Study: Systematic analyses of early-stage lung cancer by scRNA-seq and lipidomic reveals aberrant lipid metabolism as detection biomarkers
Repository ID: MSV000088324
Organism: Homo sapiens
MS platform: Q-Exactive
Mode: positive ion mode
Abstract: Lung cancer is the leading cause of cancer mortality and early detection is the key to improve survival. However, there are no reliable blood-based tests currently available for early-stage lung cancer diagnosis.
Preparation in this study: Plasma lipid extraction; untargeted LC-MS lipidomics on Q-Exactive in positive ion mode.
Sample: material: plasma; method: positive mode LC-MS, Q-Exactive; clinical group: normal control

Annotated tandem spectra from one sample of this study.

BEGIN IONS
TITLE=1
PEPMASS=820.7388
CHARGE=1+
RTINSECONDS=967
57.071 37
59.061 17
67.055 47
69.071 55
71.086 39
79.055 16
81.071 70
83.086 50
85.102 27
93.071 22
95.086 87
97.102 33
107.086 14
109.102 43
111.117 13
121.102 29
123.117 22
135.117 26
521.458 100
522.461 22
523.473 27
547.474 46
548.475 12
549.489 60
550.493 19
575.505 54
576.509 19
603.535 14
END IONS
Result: triacylglycerol; TG 48:2; C51H94O6; [M+NH4]+.
Fragment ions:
57.071 C4H9+
67.055 C5H7+
69.071 C5H9+
71.086 C5H11+
79.055 C6H7+
81.071 C6H9+
83.086 C6H11+
85.102 C6H13+
93.071 C7H9+
95.086 C7H11+
97.102 C7H13+
107.086 C8H11+
109.102 C8H13+
111.117 C8H15+
121.102 C9H13+
123.117 C9H15+
135.117 C10H15+
521.458 C33H61O4+
523.473 C33H63O4+
547.474 C35H63O4+
549.489 C35H65O4+
575.505 C37H67O4+
603.535 C39H71O4+

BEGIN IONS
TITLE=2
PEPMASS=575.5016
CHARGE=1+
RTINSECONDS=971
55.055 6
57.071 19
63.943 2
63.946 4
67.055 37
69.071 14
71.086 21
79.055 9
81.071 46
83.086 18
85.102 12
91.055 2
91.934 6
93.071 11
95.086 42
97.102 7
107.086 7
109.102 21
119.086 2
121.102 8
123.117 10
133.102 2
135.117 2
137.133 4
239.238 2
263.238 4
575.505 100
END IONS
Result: Ion formula C37H67O4+; adduct and structure open. Likely class: Glycerolipids.
Fragment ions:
55.055 C4H7+
57.071 C4H9+
67.055 C5H7+
69.071 C5H9+
71.086 C5H11+
79.055 C6H7+
81.071 C6H9+
83.086 C6H11+
85.102 C6H13+
91.055 C7H7+
93.071 C7H9+
95.086 C7H11+
97.102 C7H13+
107.086 C8H11+
109.102 C8H13+
119.086 C9H11+
121.102 C9H13+
123.117 C9H15+
133.102 C10H13+
135.117 C10H15+
137.133 C10H17+
239.238 C16H31O+
263.238 C18H31O+
575.505 C37H67O4+ (precursor)

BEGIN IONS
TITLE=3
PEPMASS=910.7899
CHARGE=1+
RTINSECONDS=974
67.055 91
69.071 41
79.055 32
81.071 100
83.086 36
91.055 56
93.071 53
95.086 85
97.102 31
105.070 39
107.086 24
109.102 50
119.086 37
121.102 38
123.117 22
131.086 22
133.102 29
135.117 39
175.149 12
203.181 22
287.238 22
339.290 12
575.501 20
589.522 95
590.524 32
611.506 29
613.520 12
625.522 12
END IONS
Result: Level 3: TG 55:6 | C58H100O6 | [M+NH4]+.
Fragment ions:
67.055 C5H7+
69.071 C5H9+
79.055 C6H7+
81.071 C6H9+
83.086 C6H11+
91.055 C7H7+
93.071 C7H9+
95.086 C7H11+
97.102 C7H13+
105.070 C8H9+
107.086 C8H11+
109.102 C8H13+
119.086 C9H11+
121.102 C9H13+
123.117 C9H15+
131.086 C10H11+
133.102 C10H13+
135.117 C10H15+
175.149 C13H19+
203.181 C15H23+
287.238 C20H31O+
339.290 C21H39O3+
589.522 C38H69O4+
611.506 C40H67O4+
613.520 C40H69O4+
625.522 C41H69O4+

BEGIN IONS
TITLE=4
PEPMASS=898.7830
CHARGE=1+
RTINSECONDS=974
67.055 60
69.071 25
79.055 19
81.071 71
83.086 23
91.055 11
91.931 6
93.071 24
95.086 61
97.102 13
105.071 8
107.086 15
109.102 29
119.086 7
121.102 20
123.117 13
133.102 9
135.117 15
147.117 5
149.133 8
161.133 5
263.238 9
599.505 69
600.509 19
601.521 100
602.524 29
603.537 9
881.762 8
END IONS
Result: Lipid: TG 54:5 (C57H100O6, [M+NH4]+).
Fragment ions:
67.055 C5H7+
69.071 C5H9+
79.055 C6H7+
81.071 C6H9+
83.086 C6H11+
91.055 C7H7+
93.071 C7H9+
95.086 C7H11+
97.102 C7H13+
105.071 C8H9+
107.086 C8H11+
109.102 C8H13+
119.086 C9H11+
121.102 C9H13+
123.117 C9H15+
133.102 C10H13+
135.117 C10H15+
147.117 C11H15+
149.133 C11H17+
161.133 C12H17+
263.238 C18H31O+
599.505 C39H67O4+
601.521 C39H69O4+
603.537 C39H71O4+
881.762 C57H101O6+

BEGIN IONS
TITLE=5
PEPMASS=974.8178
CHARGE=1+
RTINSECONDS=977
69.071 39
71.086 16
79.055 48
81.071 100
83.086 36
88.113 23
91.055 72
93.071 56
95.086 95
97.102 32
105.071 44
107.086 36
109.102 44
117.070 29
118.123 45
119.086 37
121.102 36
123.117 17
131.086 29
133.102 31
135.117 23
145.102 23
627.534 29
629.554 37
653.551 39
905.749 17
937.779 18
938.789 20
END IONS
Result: Ion formula C63H108NO6+; adduct and structure open. Likely class: Glycerolipids.
Fragment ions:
69.071 C5H9+
71.086 C5H11+
79.055 C6H7+
81.071 C6H9+
83.086 C6H11+
91.055 C7H7+
93.071 C7H9+
95.086 C7H11+
97.102 C7H13+
105.071 C8H9+
107.086 C8H11+
109.102 C8H13+
117.070 C9H9+
119.086 C9H11+
121.102 C9H13+
123.117 C9H15+
131.086 C10H11+
133.102 C10H13+
135.117 C10H15+
145.102 C11H13+
627.534 C41H71O4+
629.554 C41H73O4+
653.551 C43H73O4+

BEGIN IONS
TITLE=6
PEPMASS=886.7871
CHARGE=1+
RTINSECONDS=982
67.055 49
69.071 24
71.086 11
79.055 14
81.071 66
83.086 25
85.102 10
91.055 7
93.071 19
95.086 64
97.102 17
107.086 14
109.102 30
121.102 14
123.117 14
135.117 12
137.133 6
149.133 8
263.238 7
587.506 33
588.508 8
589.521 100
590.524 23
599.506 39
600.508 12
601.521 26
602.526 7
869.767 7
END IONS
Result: [M+NH4]+ of TG 53:4, C56H100O6 (rule-based lipid annotation). Only the total of carbons and double bonds is known.
Fragment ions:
67.055 C5H7+
69.071 C5H9+
71.086 C5H11+
79.055 C6H7+
81.071 C6H9+
83.086 C6H11+
85.102 C6H13+
91.055 C7H7+
93.071 C7H9+
95.086 C7H11+
97.102 C7H13+
107.086 C8H11+
109.102 C8H13+
121.102 C9H13+
123.117 C9H15+
135.117 C10H15+
137.133 C10H17+
149.133 C11H17+
263.238 C18H31O+
587.506 C38H67O4+
589.521 C38H69O4+
599.506 C39H67O4+
601.521 C39H69O4+
869.767 C56H101O6+

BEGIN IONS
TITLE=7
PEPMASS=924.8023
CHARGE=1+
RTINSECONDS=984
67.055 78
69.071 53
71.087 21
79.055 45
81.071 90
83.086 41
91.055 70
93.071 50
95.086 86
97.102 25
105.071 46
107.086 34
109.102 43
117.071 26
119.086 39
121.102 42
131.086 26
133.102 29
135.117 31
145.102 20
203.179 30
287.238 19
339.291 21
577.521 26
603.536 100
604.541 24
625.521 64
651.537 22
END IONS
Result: Level 3: TG 56:6 | C59H102O6 | [M+NH4]+.
Fragment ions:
67.055 C5H7+
69.071 C5H9+
71.087 C5H11+
79.055 C6H7+
81.071 C6H9+
83.086 C6H11+
91.055 C7H7+
93.071 C7H9+
95.086 C7H11+
97.102 C7H13+
105.071 C8H9+
107.086 C8H11+
109.102 C8H13+
117.071 C9H9+
119.086 C9H11+
121.102 C9H13+
131.086 C10H11+
133.102 C10H13+
135.117 C10H15+
145.102 C11H13+
203.179 C15H23+
287.238 C20H31O+
339.291 C21H39O3+
577.521 C37H69O4+
603.536 C39H71O4+
625.521 C41H69O4+
651.537 C43H71O4+

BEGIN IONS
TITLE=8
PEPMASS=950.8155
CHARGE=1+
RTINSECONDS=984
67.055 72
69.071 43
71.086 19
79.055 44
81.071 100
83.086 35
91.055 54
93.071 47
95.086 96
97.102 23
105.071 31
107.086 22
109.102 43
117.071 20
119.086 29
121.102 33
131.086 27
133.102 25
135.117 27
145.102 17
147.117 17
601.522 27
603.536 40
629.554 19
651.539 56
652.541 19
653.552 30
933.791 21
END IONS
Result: Level 3: TG 58:7 | C61H104O6 | [M+NH4]+.
Fragment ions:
67.055 C5H7+
69.071 C5H9+
71.086 C5H11+
79.055 C6H7+
81.071 C6H9+
83.086 C6H11+
91.055 C7H7+
93.071 C7H9+
95.086 C7H11+
97.102 C7H13+
105.071 C8H9+
107.086 C8H11+
109.102 C8H13+
117.071 C9H9+
119.086 C9H11+
121.102 C9H13+
131.086 C10H11+
133.102 C10H13+
135.117 C10H15+
145.102 C11H13+
147.117 C11H15+
601.522 C39H69O4+
603.536 C39H71O4+
629.554 C41H73O4+
651.539 C43H71O4+
653.552 C43H73O4+
933.791 C61H105O6+

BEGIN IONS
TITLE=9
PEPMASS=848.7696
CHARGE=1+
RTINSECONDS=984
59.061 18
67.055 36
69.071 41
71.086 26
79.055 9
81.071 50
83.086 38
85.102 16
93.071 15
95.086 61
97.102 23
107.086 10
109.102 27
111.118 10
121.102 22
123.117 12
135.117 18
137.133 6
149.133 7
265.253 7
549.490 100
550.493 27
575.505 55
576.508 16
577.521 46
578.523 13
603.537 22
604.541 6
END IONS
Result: Level 3: TG 50:2 | C53H98O6 | [M+NH4]+.
Fragment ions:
67.055 C5H7+
69.071 C5H9+
71.086 C5H11+
79.055 C6H7+
81.071 C6H9+
83.086 C6H11+
85.102 C6H13+
93.071 C7H9+
95.086 C7H11+
97.102 C7H13+
107.086 C8H11+
109.102 C8H13+
111.118 C8H15+
121.102 C9H13+
123.117 C9H15+
135.117 C10H15+
137.133 C10H17+
149.133 C11H17+
265.253 C18H33O+
549.490 C35H65O4+
575.505 C37H67O4+
577.521 C37H69O4+
603.537 C39H71O4+

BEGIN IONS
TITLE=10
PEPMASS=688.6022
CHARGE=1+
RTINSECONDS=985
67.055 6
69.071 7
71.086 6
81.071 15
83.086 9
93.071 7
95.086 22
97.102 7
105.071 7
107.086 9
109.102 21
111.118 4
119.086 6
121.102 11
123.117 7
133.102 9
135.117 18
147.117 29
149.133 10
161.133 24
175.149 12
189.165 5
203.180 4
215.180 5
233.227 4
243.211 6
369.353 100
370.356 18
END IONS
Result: Level 3: CE 20:5 | C47H74O2 | [M+NH4]+.
Fragment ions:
67.055 C5H7+
69.071 C5H9+
71.086 C5H11+
81.071 C6H9+
83.086 C6H11+
93.071 C7H9+
95.086 C7H11+
97.102 C7H13+
105.071 C8H9+
107.086 C8H11+
109.102 C8H13+
111.118 C8H15+
119.086 C9H11+
121.102 C9H13+
123.117 C9H15+
133.102 C10H13+
135.117 C10H15+
147.117 C11H15+
149.133 C11H17+
161.133 C12H17+
175.149 C13H19+
189.165 C14H21+
203.180 C15H23+
215.180 C16H23+
233.227 C17H29+
243.211 C18H27+
369.353 C27H45+

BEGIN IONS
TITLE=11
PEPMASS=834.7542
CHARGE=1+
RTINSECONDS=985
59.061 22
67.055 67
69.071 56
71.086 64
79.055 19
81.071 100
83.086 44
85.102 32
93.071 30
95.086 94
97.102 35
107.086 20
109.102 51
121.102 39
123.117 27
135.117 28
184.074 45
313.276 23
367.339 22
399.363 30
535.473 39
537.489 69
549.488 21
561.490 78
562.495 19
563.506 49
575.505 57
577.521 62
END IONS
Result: Level 4: C52H100NO6+.
Fragment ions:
67.055 C5H7+
69.071 C5H9+
71.086 C5H11+
79.055 C6H7+
81.071 C6H9+
83.086 C6H11+
85.102 C6H13+
93.071 C7H9+
95.086 C7H11+
97.102 C7H13+
107.086 C8H11+
109.102 C8H13+
121.102 C9H13+
123.117 C9H15+
135.117 C10H15+
313.276 C19H37O3+
367.339 C27H43+
399.363 C28H47O+
535.473 C34H63O4+
537.489 C34H65O4+
549.488 C35H65O4+
561.490 C36H65O4+
563.506 C36H67O4+
575.505 C37H67O4+
577.521 C37H69O4+

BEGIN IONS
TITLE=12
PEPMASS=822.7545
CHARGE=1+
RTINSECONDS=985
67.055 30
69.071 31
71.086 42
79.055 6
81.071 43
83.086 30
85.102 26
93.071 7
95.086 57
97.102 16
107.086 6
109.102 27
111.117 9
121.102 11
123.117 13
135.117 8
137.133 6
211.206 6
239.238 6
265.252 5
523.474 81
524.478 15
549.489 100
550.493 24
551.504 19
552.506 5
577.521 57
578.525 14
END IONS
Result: [M+NH4]+ of TG 48:1, C51H96O6 (rule-based lipid annotation).
Fragment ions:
67.055 C5H7+
69.071 C5H9+
71.086 C5H11+
79.055 C6H7+
81.071 C6H9+
83.086 C6H11+
85.102 C6H13+
93.071 C7H9+
95.086 C7H11+
97.102 C7H13+
107.086 C8H11+
109.102 C8H13+
111.117 C8H15+
121.102 C9H13+
123.117 C9H15+
135.117 C10H15+
137.133 C10H17+
211.206 C14H27O+
239.238 C16H31O+
265.252 C18H33O+
523.474 C33H63O4+
549.489 C35H65O4+
551.504 C35H67O4+
577.521 C37H69O4+

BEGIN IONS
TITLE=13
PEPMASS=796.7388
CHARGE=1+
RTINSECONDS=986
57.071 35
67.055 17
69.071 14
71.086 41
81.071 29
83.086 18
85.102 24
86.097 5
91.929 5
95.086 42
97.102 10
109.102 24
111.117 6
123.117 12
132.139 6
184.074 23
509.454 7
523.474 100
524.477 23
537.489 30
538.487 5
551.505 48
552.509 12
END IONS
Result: Lipid: TG 46:0 (C49H94O6, [M+NH4]+). Only the total of carbons and double bonds is known.
Fragment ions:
57.071 C4H9+
67.055 C5H7+
69.071 C5H9+
71.086 C5H11+
81.071 C6H9+
83.086 C6H11+
85.102 C6H13+
95.086 C7H11+
97.102 C7H13+
109.102 C8H13+
111.117 C8H15+
123.117 C9H15+
132.139 C7H18NO+
523.474 C33H63O4+
537.489 C34H65O4+
538.487 C33H64NO4+
551.505 C35H67O4+

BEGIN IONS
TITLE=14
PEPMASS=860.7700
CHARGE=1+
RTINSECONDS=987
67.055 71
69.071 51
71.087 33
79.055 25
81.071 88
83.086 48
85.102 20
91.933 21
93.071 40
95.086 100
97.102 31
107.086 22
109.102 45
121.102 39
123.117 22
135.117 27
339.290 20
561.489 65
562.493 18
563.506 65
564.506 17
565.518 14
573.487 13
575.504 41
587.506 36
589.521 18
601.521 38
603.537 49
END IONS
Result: Ion formula C54H102NO6+; adduct and structure open. Likely class: Glycerolipids.
Fragment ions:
67.055 C5H7+
69.071 C5H9+
71.087 C5H11+
79.055 C6H7+
81.071 C6H9+
83.086 C6H11+
85.102 C6H13+
93.071 C7H9+
95.086 C7H11+
97.102 C7H13+
107.086 C8H11+
109.102 C8H13+
121.102 C9H13+
123.117 C9H15+
135.117 C10H15+
339.290 C21H39O3+
561.489 C36H65O4+
563.506 C36H67O4+
564.506 C35H66NO4+
565.518 C36H69O4+
573.487 C37H65O4+
575.504 C37H67O4+
587.506 C38H67O4+
589.521 C38H69O4+
601.521 C39H69O4+
603.537 C39H71O4+

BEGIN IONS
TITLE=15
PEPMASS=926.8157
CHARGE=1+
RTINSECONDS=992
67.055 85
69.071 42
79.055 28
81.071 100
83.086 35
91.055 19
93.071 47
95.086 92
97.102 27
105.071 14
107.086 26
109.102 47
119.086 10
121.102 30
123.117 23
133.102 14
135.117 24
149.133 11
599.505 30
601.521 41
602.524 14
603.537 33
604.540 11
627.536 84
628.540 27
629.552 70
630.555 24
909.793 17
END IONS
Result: Ion formula C59H108NO6+; adduct and structure open. Likely class: Glycerolipids.
Fragment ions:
67.055 C5H7+
69.071 C5H9+
79.055 C6H7+
81.071 C6H9+
83.086 C6H11+
91.055 C7H7+
93.071 C7H9+
95.086 C7H11+
97.102 C7H13+
105.071 C8H9+
107.086 C8H11+
109.102 C8H13+
119.086 C9H11+
121.102 C9H13+
123.117 C9H15+
133.102 C10H13+
135.117 C10H15+
149.133 C11H17+
599.505 C39H67O4+
601.521 C39H69O4+
603.537 C39H71O4+
627.536 C41H71O4+
629.552 C41H73O4+
909.793 C59H105O6+

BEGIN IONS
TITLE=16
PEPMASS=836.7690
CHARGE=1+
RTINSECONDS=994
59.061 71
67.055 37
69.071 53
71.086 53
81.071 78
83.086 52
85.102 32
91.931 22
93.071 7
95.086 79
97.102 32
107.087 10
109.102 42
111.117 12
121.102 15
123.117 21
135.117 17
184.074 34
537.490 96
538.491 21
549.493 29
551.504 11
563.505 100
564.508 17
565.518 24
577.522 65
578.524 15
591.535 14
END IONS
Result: Lipid: TG 49:1 (C52H98O6, [M+NH4]+).
Fragment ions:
67.055 C5H7+
69.071 C5H9+
71.086 C5H11+
81.071 C6H9+
83.086 C6H11+
85.102 C6H13+
93.071 C7H9+
95.086 C7H11+
97.102 C7H13+
107.087 C8H11+
109.102 C8H13+
111.117 C8H15+
121.102 C9H13+
123.117 C9H15+
135.117 C10H15+
537.490 C34H65O4+
549.493 C35H65O4+
551.504 C35H67O4+
563.505 C36H67O4+
565.518 C36H69O4+
577.522 C37H69O4+
591.535 C38H71O4+

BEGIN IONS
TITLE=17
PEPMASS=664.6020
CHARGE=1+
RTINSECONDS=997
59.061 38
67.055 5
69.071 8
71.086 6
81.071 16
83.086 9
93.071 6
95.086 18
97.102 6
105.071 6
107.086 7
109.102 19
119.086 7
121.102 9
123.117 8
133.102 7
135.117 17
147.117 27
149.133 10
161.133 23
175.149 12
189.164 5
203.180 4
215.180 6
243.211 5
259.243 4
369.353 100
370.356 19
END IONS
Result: Fragments are those of a cholesteryl ester. Mass fits CE 18:3, C45H74O2, as [M+NH4]+.
Fragment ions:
67.055 C5H7+
69.071 C5H9+
71.086 C5H11+
81.071 C6H9+
83.086 C6H11+
93.071 C7H9+
95.086 C7H11+
97.102 C7H13+
105.071 C8H9+
107.086 C8H11+
109.102 C8H13+
119.086 C9H11+
121.102 C9H13+
123.117 C9H15+
133.102 C10H13+
135.117 C10H15+
147.117 C11H15+
149.133 C11H17+
161.133 C12H17+
175.149 C13H19+
189.164 C14H21+
203.180 C15H23+
215.180 C16H23+
243.211 C18H27+
259.243 C19H31+
369.353 C27H45+

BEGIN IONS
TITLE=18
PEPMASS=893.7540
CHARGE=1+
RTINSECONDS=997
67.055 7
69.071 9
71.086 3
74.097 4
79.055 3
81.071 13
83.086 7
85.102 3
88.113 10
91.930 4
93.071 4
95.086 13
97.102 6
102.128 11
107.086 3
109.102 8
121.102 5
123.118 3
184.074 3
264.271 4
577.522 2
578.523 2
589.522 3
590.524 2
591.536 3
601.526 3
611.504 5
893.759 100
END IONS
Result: Ion formula probably C56H102NaO6+.
Fragment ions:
67.055 C5H7+
69.071 C5H9+
71.086 C5H11+
79.055 C6H7+
81.071 C6H9+
83.086 C6H11+
85.102 C6H13+
93.071 C7H9+
95.086 C7H11+
97.102 C7H13+
107.086 C8H11+
109.102 C8H13+
121.102 C9H13+
123.118 C9H15+
601.526 C39H69O4+
893.759 C56H102NaO6+ (precursor)

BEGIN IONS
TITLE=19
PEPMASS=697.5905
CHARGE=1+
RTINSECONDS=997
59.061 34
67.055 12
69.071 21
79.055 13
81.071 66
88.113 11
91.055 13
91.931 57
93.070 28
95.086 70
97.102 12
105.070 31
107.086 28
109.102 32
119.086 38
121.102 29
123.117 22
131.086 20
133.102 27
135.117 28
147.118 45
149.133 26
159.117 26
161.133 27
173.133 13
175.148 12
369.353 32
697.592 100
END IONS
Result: Ion formula C49H77O2+; adduct and structure open. Another ion of the same compound would help confirm this.
Fragment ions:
67.055 C5H7+
69.071 C5H9+
79.055 C6H7+
81.071 C6H9+
91.055 C7H7+
93.070 C7H9+
95.086 C7H11+
97.102 C7H13+
105.070 C8H9+
107.086 C8H11+
109.102 C8H13+
119.086 C9H11+
121.102 C9H13+
123.117 C9H15+
131.086 C10H11+
133.102 C10H13+
135.117 C10H15+
147.118 C11H15+
149.133 C11H17+
159.117 C12H15+
161.133 C12H17+
173.133 C13H17+
175.148 C13H19+
369.353 C27H45+
697.592 C49H77O2+ (precursor)

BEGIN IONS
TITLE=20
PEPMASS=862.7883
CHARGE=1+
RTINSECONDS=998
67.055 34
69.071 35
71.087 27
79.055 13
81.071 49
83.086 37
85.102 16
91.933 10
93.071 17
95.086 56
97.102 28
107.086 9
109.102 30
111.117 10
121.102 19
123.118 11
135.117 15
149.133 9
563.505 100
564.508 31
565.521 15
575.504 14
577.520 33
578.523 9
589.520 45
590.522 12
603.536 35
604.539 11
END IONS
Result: triacylglycerol; TG 51:2; C54H100O6; [M+NH4]+. Sum composition; the individual chains are not resolved.
Fragment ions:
67.055 C5H7+
69.071 C5H9+
71.087 C5H11+
79.055 C6H7+
81.071 C6H9+
83.086 C6H11+
85.102 C6H13+
93.071 C7H9+
95.086 C7H11+
97.102 C7H13+
107.086 C8H11+
109.102 C8H13+
111.117 C8H15+
121.102 C9H13+
123.118 C9H15+
135.117 C10H15+
149.133 C11H17+
563.505 C36H67O4+
565.521 C36H69O4+
575.504 C37H67O4+
577.520 C37H69O4+
589.520 C38H69O4+
603.536 C39H71O4+

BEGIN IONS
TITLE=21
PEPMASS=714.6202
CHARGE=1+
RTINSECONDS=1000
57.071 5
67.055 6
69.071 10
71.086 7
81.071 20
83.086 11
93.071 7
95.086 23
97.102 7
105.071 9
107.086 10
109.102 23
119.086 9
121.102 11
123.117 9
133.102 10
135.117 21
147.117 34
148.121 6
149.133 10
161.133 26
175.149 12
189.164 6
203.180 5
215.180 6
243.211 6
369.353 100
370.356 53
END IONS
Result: cholesteryl ester; CE 22:6; C49H76O2; [M+NH4]+. The chain is known only by its carbons and double bonds.
Fragment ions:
57.071 C4H9+
67.055 C5H7+
69.071 C5H9+
71.086 C5H11+
81.071 C6H9+
83.086 C6H11+
93.071 C7H9+
95.086 C7H11+
97.102 C7H13+
105.071 C8H9+
107.086 C8H11+
109.102 C8H13+
119.086 C9H11+
121.102 C9H13+
123.117 C9H15+
133.102 C10H13+
135.117 C10H15+
147.117 C11H15+
149.133 C11H17+
161.133 C12H17+
175.149 C13H19+
189.164 C14H21+
203.180 C15H23+
215.180 C16H23+
243.211 C18H27+
369.353 C27H45+

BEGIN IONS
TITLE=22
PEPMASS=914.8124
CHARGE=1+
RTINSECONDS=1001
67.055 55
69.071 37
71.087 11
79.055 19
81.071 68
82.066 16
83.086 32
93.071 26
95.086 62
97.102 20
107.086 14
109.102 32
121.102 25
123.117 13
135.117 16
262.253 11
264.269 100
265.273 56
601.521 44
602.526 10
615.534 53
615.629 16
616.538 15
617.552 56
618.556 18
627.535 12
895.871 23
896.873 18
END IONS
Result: Ion formula C58H108NO6+; adduct and structure open. Likely class: Glycerolipids.
Fragment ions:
67.055 C5H7+
69.071 C5H9+
71.087 C5H11+
79.055 C6H7+
81.071 C6H9+
83.086 C6H11+
93.071 C7H9+
95.086 C7H11+
97.102 C7H13+
107.086 C8H11+
109.102 C8H13+
121.102 C9H13+
123.117 C9H15+
135.117 C10H15+
262.253 C18H32N+
264.269 C18H34N+
601.521 C39H69O4+
615.534 C40H71O4+
617.552 C40H73O4+
627.535 C41H71O4+
